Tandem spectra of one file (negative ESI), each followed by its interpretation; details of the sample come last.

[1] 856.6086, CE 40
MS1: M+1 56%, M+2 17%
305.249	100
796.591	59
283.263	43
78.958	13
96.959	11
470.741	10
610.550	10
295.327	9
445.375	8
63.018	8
C47H87NO10P-; most likely C46H86NO8P as [M+HCOO]-. No structure assigned. Class: Glycerophospholipids. Confidence 0.96. Retention 689 s.
Fragment ions: 283.263: C18H35O2-; 305.249: C20H33O2-

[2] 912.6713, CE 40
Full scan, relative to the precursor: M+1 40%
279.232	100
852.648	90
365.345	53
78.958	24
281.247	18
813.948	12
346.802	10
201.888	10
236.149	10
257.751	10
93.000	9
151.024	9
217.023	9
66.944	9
Lipid PC 42:3 (C50H94NO8P, [M+HCOO]-); chains and positions are not fixed. Confidence 0.95. Retention 823 s.
Fragment ions: 151.024: C4H7O6-; 236.149: C10H22NO5-; 279.232: C18H31O2-; 852.648: C49H91NO8P- (C2H4O2 lost)

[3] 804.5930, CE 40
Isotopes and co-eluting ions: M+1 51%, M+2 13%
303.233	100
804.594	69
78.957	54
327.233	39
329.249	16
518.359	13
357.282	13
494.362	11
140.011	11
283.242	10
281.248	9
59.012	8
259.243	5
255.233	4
C47H83NO7P-; most likely C47H84NO7P as [M-H]-. No structure assigned. Class: Glycerophospholipids. Confidence 0.98. Retention 804 s.
Fragment ions: 140.011: C6H4O4-•; 259.243: C19H31-; 281.248: C18H33O2-; 283.242: C21H31-; 303.233: C20H31O2-; 327.233: C22H31O2-; 804.594: precursor

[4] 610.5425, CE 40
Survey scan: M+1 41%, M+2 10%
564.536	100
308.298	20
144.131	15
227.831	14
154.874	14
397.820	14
The ion is C37H72NO5-. Class: Sphingolipids. Confidence 0.95. Retention 744 s.
Fragment ions: 564.536: C36H70NO3- (CH2O2 lost)

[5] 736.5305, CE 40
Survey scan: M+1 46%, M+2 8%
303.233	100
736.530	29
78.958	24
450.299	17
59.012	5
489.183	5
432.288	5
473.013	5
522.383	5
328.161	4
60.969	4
C42H75NO7P-; most likely C42H76NO7P as [M-H]-. No structure assigned. Class: Glycerophospholipids. Confidence 0.93. Retention 592 s.
Fragment ions: 303.233: C20H31O2-; 432.288: C22H43NO5P-; 450.299: C22H45NO6P-; 736.530: precursor

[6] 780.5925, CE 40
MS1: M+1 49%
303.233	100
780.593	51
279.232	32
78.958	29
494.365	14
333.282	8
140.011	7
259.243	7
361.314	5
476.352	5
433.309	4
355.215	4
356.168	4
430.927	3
Lipid PE O-40:4 (C45H84NO7P, [M-H]-); chains and positions are not fixed. Confidence 0.96. Retention 815 s.
Fragment ions: 259.243: C19H31-; 279.232: C18H31O2-; 303.233: C20H31O2-; 780.593: precursor

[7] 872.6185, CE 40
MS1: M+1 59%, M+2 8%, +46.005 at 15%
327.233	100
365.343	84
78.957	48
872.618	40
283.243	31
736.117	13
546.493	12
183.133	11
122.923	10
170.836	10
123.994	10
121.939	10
C51H87NO8P-; most likely C51H88NO8P as [M-H]-. No structure assigned. Class: Glycerophospholipids. Confidence 0.97. Retention 813 s.
Fragment ions: 283.243: C21H31-; 327.233: C22H31O2-; 365.343: C24H45O2-; 872.618: precursor

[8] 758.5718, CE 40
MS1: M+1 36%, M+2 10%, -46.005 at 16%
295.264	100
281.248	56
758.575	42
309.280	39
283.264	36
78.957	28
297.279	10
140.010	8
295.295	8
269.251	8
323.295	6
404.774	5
PE 18:0_19:1, C42H82NO8P, [M-H]-; phosphatidylethanolamine by its class-specific fragments. Chain lengths come from the fragments; sn-positions and double-bond positions are open. Retention 801 s.
Fragment ions: 281.248: C18H33O2-; 283.264: C18H35O2-; 295.264: C19H35O2-; 297.279: C19H37O2-; 309.280: C20H37O2-; 323.295: C21H39O2-; 758.575: precursor

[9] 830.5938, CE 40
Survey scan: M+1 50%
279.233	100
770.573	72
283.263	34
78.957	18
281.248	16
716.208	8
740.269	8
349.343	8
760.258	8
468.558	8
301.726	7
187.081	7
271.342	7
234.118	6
Lipid: PC 36:2 (C44H84NO8P, [M+HCOO]-). Sum composition; the individual chains are not resolved. Retention 649 s.
Fragment ions: 279.233: C18H31O2-; 281.248: C18H33O2-

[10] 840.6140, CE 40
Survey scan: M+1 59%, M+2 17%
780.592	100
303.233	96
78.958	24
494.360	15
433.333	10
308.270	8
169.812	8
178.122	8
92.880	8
C47H87NO9P-; most likely C46H86NO7P as [M+HCOO]-. No structure assigned. Class: Glycerophospholipids. Confidence 0.96. Retention 668 s.
Fragment ions: 303.233: C20H31O2-; 433.333: C27H45O4-; 494.360: C25H53NO6P-; 780.592: C45H83NO7P- (C2H4O2 lost)

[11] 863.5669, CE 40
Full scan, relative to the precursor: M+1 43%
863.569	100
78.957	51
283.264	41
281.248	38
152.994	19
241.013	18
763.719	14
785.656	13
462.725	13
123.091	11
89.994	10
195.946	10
phosphatidylinositol; PI 18:0_18:1; C45H85O13P; [M-H]-. Chain lengths come from the fragments; sn-positions and double-bond positions are open. Retention 536 s.
Fragment ions: 241.013: C6H10O8P-; 281.248: C18H33O2-; 283.264: C18H35O2-; 863.569: precursor

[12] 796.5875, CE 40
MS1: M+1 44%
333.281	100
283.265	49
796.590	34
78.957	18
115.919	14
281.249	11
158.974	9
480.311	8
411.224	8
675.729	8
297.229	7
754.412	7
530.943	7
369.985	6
C45H83NO8P-; most likely C45H84NO8P as [M-H]-. No structure assigned. Class: Glycerophospholipids. Confidence 0.94. Retention 805 s.
Fragment ions: 283.265: C18H35O2-; 796.590: precursor

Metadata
Species: Mus musculus
Acquired on: Thermo Q Exactive Plus Orbitrap
Preparation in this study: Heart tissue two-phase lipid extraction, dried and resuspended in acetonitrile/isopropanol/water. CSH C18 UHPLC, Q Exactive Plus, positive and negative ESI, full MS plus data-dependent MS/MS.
This injection: material: heart; time: 3 days post-surgery; genotype: Fgf21 floxed control (wild type); method: negative ion mode, reversed phase C18; treatment: transverse aortic constriction
Dataset: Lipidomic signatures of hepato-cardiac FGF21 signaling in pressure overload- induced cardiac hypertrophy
